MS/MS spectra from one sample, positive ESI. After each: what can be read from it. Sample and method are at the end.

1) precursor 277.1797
159.1169[2] "C12H15+ (loss of C5H10O3)"
161.0960[4] "C11H13O+ (loss of C6H12O2)"
165.0547[3] "C9H9O3+ (loss of C8H16)"
179.1063[6] "C11H15O2+ (loss of C6H10O)"
193.1235[2]
221.1169[17] "C13H17O3+ (loss of C4H8)"
235.1692[51] "C15H23O2+ (loss of C2H2O)"
277.1805[100] "precursor"
Call: Ion formula C17H25O3+; adduct and structure open. RT 530 s.

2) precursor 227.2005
57.0696[21] "C4H9+ (loss of C10H18O2)"
69.0706[34] "C5H9+ (loss of C9H18O2)"
83.0846[27] "C6H11+ (loss of C8H16O2)"
90.9756[22]
111.1164[33] "C8H15+ (loss of C6H12O2)"
153.1264[16] "C10H17O+ (loss of C4H10O)"
171.1198[21]
181.1953[29] "C13H25+ (loss of CH2O2)"
209.1895[72] "C14H25O+ (loss of H2O)"
227.2002[100] "precursor"
Call: Ion formula C14H27O2+; adduct and structure open. RT 546 s.

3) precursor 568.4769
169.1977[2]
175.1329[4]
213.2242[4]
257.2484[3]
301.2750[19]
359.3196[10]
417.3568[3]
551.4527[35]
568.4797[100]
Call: Unknown. RT 547 s.

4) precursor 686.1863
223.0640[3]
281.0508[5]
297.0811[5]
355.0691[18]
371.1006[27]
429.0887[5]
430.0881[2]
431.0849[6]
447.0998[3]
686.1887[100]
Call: Unassigned. RT 555 s.

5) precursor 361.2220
129.0194[47]
185.0795[100] "C9H13O4+ (loss of C9H20O3)"
227.2446[4]
259.1557[27]
Call: C18H32O7, seen as [M+H]+. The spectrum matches Tributyl citrate, CCCCOC(=O)CC(O)(CC(=O)OCCCC)C(=O)OCCCC (MSI level 2). (Organic acids and derivatives / Carboxylic acids and derivatives). RT 561 s.

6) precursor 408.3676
195.1235[7]
207.0320[4]
223.0651[12]
391.3427[100] "C22H47O5+ (loss of NH3)"
408.3680[13] "precursor"
Call: Likely formula C22H46O5 ([M+NH4]+, ion C22H50NO5+). Likely class: Organooxygen compounds. RT 569 s.
Candidates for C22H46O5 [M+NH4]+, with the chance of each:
  2-[2-[2-(2-tetradecoxyethoxy)ethoxy]ethoxy]ethanol, CCCCCCCCCCCCCCOCCOCCOCCOCCO: 48%
  none of these: 52%

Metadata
Species: Escherichia coli
Acquired on: TripleTOF 6600
This injection: strain: W3110; time: 5 h (logarithmic phase)
Data set: Multi-omics of E coli W3110 microbeMASST submission
